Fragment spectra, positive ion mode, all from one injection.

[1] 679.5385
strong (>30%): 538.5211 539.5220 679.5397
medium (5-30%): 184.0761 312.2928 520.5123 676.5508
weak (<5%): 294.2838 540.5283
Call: Composition C36H76N2O7P+; not identified further. Class: Organic phosphoric acids and derivatives. Estimated probability 0.99. RT = 682 s.
Annotated peaks: 294.2838 = C19H36NO+ | 312.2928 = C19H38NO2+ | 520.5123 = C34H66NO2+ | 538.5211 = C34H68NO3+ | 679.5397 = C36H76N2O7P+ (precursor)

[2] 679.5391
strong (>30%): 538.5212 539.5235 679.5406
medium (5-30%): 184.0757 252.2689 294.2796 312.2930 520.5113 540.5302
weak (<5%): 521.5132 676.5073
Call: Composition C36H76N2O7P+; not identified further. Class: Organic phosphoric acids and derivatives. Estimated probability 0.99. RT = 683 s.
Annotated peaks: 252.2689 = C17H34N+ | 294.2796 = C19H36NO+ | 312.2930 = C19H38NO2+ | 520.5113 = C34H66NO2+ | 538.5212 = C34H68NO3+ | 679.5406 = C36H76N2O7P+ (precursor)

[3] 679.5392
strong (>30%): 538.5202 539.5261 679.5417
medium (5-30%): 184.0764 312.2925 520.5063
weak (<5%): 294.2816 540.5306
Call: Composition C36H76N2O7P+; not identified further. Class: Organic phosphoric acids and derivatives. Estimated probability 0.99. RT = 685 s.
Annotated peaks: 294.2816 = C19H36NO+ | 312.2925 = C19H38NO2+ | 538.5202 = C34H68NO3+ | 679.5417 = C36H76N2O7P+ (precursor)

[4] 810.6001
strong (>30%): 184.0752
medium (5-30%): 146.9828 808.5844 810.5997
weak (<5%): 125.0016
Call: Likely formula C46H84NO8P ([M+H]+, ion C46H85NO8P+). Class: Glycerophospholipids. Estimated probability 0.94. RT = 689 s.
Annotated peaks: 125.0016 = C2H6O4P+ | 810.5997 = C46H85NO8P+ (precursor)

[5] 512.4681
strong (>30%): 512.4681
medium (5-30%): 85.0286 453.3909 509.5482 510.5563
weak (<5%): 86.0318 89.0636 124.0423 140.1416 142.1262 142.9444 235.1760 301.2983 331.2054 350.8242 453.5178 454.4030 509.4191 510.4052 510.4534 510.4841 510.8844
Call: Lipid: CAR 24:0 (C31H61NO4, [M+H]+). RT = 698 s.
Annotated peaks: 85.0286 = C4H5O2+ | 512.4681 = C31H62NO4+ (precursor)

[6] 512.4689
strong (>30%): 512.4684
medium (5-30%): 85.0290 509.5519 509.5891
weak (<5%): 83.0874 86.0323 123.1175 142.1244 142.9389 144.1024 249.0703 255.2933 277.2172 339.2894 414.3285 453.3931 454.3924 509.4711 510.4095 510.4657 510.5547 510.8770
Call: Level 3: CAR 24:0 | C31H61NO4 | [M+H]+. RT = 700 s.
Annotated peaks: 83.0874 = C6H11+ | 85.0290 = C4H5O2+ | 123.1175 = C9H15+ | 142.1244 = C8H16NO+ | 144.1024 = C7H14NO2+ | 277.2172 = C18H29O2+ | 339.2894 = C21H39O3+ | 453.3931 = C28H53O4+ | 454.3924 = C27H52NO4+ | 512.4684 = C31H62NO4+ (precursor)

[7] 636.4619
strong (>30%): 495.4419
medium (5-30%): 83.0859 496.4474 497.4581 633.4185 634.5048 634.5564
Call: Fragments are those of a phosphatidylethanolamine. Mass fits PE 28:0, C33H66NO8P, as [M+H]+. RT = 702 s.
Annotated peaks: 83.0859 = C6H11+ | 495.4419 = C31H59O4+ | 497.4581 = C31H61O4+

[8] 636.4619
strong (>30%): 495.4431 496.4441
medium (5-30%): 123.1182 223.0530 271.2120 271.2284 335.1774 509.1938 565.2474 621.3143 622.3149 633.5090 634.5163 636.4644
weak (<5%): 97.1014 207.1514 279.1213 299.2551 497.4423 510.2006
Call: PE 28:0, C33H66NO8P, [M+H]+; phosphatidylethanolamine by its class-specific fragments. RT = 705 s.
Annotated peaks: 97.1014 = C7H13+ | 123.1182 = C9H15+ | 223.0530 = C11H12O3P+ | 271.2284 = C16H31O3+ | 335.1774 = C19H28O3P+ | 495.4431 = C31H59O4+ | 636.4644 = C33H67NO8P+ (precursor)

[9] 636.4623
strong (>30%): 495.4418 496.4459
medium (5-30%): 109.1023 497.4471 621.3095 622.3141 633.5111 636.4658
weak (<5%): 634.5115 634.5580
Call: Level 3: PE 28:0 | C33H66NO8P | [M+H]+. RT = 707 s.
Annotated peaks: 109.1023 = C8H13+ | 495.4418 = C31H59O4+ | 636.4658 = C33H67NO8P+ (precursor)

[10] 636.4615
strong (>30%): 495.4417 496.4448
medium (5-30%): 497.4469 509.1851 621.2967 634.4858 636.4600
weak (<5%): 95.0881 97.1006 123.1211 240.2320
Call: phosphatidylethanolamine; PE 28:0; C33H66NO8P; [M+H]+. RT = 708 s.
Annotated peaks: 95.0881 = C7H11+ | 97.1006 = C7H13+ | 240.2320 = C15H30NO+ | 495.4417 = C31H59O4+ | 636.4600 = C33H67NO8P+ (precursor)

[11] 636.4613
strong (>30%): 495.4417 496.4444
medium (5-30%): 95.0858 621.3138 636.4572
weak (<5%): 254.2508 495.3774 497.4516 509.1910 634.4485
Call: phosphatidylethanolamine; PE 28:0; C33H66NO8P; [M+H]+. RT = 709 s.
Annotated peaks: 95.0858 = C7H11+ | 254.2508 = C16H32NO+ | 495.4417 = C31H59O4+ | 636.4572 = C33H67NO8P+ (precursor)

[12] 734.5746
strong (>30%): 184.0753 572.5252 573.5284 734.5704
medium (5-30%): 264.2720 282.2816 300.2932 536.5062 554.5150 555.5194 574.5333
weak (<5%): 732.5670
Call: Ion C40H80NO10+; neutral C40H79NO10, RDBE 2; structure open. RT = 711 s.
Annotated peaks: 184.0753 = C12H10NO+ | 264.2720 = C18H34N+ | 282.2816 = C18H36NO+ | 300.2932 = C18H38NO2+ | 536.5062 = C34H66NO3+ | 554.5150 = C34H68NO4+ | 572.5252 = C34H70NO5+

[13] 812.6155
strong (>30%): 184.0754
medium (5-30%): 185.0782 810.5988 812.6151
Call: [M+H]+ of PC 38:3, C46H86NO8P (rule-based lipid annotation). RT = 712 s

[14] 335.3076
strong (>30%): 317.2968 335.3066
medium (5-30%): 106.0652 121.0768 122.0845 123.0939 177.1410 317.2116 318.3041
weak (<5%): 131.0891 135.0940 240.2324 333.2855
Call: Likely formula C21H38N2O ([M+H]+, ion C21H39N2O+). Estimated probability 0.89. RT = 713 s.
Annotated peaks: 106.0652 = C7H8N+ | 121.0768 = C7H9N2+ | 123.0939 = C7H11N2+ | 135.0940 = C8H11N2+ | 177.1410 = C11H17N2+ | 240.2324 = C15H30NO+ | 317.2968 = C21H37N2+ | 335.3066 = C21H39N2O+ (precursor)

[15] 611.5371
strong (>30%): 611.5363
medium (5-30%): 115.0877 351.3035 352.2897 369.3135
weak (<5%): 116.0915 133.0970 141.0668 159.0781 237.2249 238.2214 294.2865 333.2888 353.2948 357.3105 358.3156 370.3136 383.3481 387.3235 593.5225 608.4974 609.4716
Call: Likely formula C36H70N2O5 ([M+H]+, ion C36H71N2O5+). Class: Carboxylic acids and derivatives. Estimated probability 0.96. RT = 716 s.
Annotated peaks: 115.0877 = C5H11N2O+ | 133.0970 = C5H13N2O2+ | 141.0668 = C6H9N2O2+ | 159.0781 = C6H11N2O3+ | 237.2249 = C16H29O+ | 351.3035 = C21H39N2O2+ | 352.2897 = C21H38NO3+ | 357.3105 = C20H41N2O3+ | 369.3135 = C21H41N2O3+ | 387.3235 = C21H43N2O4+ | 611.5363 = C36H71N2O5+ (precursor)
Ranked candidates for C36H70N2O5 [M+H]+: CCCCCCCCCCCCCC(CC(=O)NC(CCCN)C(=O)O)OC(=O)CCCCCCCCCCCC(C)C (in silico): 8% | CCCCCCCCCCCCCCC(=O)OC(CCCCCCCCCCCCC)CC(=O)NC(CCCN)C(=O)O (in silico): 3% | CC(C)CCCCCCCCCCCC(=O)OC(CCCCCCCCCCC(C)C)CC(=O)NC(CCCN)C(=O)O (in silico): 3% | something else: 86%

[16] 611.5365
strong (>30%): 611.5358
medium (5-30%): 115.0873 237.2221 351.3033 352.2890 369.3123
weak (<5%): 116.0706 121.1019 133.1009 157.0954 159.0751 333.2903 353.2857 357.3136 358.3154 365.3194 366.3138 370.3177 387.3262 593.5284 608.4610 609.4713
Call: Likely formula C36H70N2O5 ([M+H]+, ion C36H71N2O5+). Class: Carboxylic acids and derivatives. Estimated probability 0.97. RT = 718 s.
Annotated peaks: 115.0873 = C5H11N2O+ | 116.0706 = C5H10NO2+ | 121.1019 = C9H13+ | 133.1009 = C10H13+ | 237.2221 = C16H29O+ | 351.3033 = C21H39N2O2+ | 352.2890 = C21H38NO3+ | 353.2857 = C20H37N2O3+ | 357.3136 = C20H41N2O3+ | 365.3194 = C22H41N2O2+ | 369.3123 = C21H41N2O3+ | 387.3262 = C21H43N2O4+ | 593.5284 = C36H69N2O4+ | 611.5358 = C36H71N2O5+ (precursor)
Ranked candidates for C36H70N2O5 [M+H]+: CCCCCCCCCCCCCC(CC(=O)NC(CCCN)C(=O)O)OC(=O)CCCCCCCCCCCC(C)C (in silico): 8% | CCCCCCCCCCCCCCC(=O)OC(CCCCCCCCCCCCC)CC(=O)NC(CCCN)C(=O)O (in silico): 3% | CC(C)CCCCCCCCCCCC(=O)OC(CCCCCCCCCCC(C)C)CC(=O)NC(CCCN)C(=O)O (in silico): 3% | something else: 86%

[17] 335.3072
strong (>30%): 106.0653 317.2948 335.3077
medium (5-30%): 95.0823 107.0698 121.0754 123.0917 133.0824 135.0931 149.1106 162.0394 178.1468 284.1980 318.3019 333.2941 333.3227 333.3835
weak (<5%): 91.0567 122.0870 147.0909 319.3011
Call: Ion formula probably C21H39N2O+. Estimated probability 0.55. RT = 719 s.
Annotated peaks: 91.0567 = C7H7+ | 106.0653 = C7H8N+ | 121.0754 = C7H9N2+ | 123.0917 = C7H11N2+ | 135.0931 = C8H11N2+ | 147.0909 = C9H11N2+ | 317.2948 = C21H37N2+ | 335.3077 = C21H39N2O+ (precursor)

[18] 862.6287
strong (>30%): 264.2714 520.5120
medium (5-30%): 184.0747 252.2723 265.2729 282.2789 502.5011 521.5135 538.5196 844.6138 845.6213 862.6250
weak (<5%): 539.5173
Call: Lipid Hex2Cer 18:1;O2/16:0 (C46H87NO13, [M+H]+), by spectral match. Belongs to dihexosylceramide. RT = 722 s.
Annotated peaks: 252.2723 = C17H34N+ | 264.2714 = C18H34N+ | 282.2789 = C18H36NO+ | 502.5011 = C34H64NO+ | 520.5120 = C34H66NO2+ | 538.5196 = C34H68NO3+ | 844.6138 = C46H86NO12+ | 862.6250 = C46H88NO13+ (precursor)

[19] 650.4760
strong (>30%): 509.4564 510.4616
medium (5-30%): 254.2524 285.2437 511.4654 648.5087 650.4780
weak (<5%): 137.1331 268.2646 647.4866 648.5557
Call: Fragments are those of a phosphatidylethanolamine. Mass fits PE 29:0, C34H68NO8P, as [M+H]+. Only the total of carbons and double bonds is known. RT = 727 s.
Annotated peaks: 137.1331 = C10H17+ | 254.2524 = C16H32NO+ | 268.2646 = C17H34NO+ | 285.2437 = C17H33O3+ | 509.4564 = C32H61O4+ | 650.4780 = C34H69NO8P+ (precursor)

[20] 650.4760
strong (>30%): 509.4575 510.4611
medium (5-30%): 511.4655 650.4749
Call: phosphatidylethanolamine; PE 29:0; C34H68NO8P; [M+H]+. RT = 736 s.
Annotated peaks: 509.4575 = C32H61O4+ | 650.4749 = C34H69NO8P+ (precursor)

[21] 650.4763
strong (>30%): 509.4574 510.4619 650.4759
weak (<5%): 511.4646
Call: phosphatidylethanolamine; PE 29:0; C34H68NO8P; [M+H]+. RT = 737 s.
Annotated peaks: 509.4574 = C32H61O4+ | 650.4759 = C34H69NO8P+ (precursor)

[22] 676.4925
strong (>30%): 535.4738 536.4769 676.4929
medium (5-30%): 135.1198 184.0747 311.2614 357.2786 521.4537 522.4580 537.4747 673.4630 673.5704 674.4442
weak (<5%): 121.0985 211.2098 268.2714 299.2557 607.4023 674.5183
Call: Composition C36H71NO8P+; not identified further. Class: Glycerophospholipids. Estimated probability 0.99. RT = 746 s.
Annotated peaks: 184.0747 = C5H15NO4P+ | 311.2614 = C19H35O3+ | 357.2786 = C24H37O2+ | 522.4580 = C32H60NO4+ | 535.4738 = C34H63O4+ | 537.4747 = C30H66O5P+ | 676.4929 = C36H71NO8P+ (precursor)

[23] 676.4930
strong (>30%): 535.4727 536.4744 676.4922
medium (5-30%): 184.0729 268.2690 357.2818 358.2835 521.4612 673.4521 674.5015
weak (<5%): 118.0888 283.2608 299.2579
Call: Composition C36H71NO8P+; not identified further. Class: Glycerophospholipids. Estimated probability 0.98. RT = 749 s.
Annotated peaks: 118.0888 = C5H12NO2+ | 184.0729 = C5H15NO4P+ | 299.2579 = C18H35O3+ | 357.2818 = C24H37O2+ | 521.4612 = C33H61O4+ | 535.4727 = C34H63O4+ | 676.4922 = C36H71NO8P+ (precursor)

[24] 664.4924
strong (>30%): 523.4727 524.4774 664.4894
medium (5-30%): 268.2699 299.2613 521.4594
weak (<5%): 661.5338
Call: Fragments are those of a phosphatidylethanolamine. Mass fits PE 30:0, C35H70NO8P, as [M+H]+. RT = 754 s.
Annotated peaks: 299.2613 = C18H35O3+ | 521.4594 = C33H61O4+ | 523.4727 = C33H63O4+ | 664.4894 = C35H71NO8P+ (precursor)

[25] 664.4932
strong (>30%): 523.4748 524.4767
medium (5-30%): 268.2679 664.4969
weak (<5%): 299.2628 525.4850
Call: Lipid: PE 30:0 (C35H70NO8P, [M+H]+). RT = 755 s.
Annotated peaks: 268.2679 = C17H34NO+ | 523.4748 = C33H63O4+ | 664.4969 = C35H71NO8P+ (precursor)

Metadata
Organism or sample type: Mus musculus
Acquired on: maXis
Preparation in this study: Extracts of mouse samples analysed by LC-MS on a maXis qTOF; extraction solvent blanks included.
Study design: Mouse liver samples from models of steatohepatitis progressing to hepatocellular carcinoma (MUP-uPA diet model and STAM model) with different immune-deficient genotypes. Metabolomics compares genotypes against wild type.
Run details: model: MUP-uPA; genotype: Cd8a knockout
Project: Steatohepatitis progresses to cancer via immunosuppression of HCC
Tags: HCC, NAFLD, NASH
MassIVE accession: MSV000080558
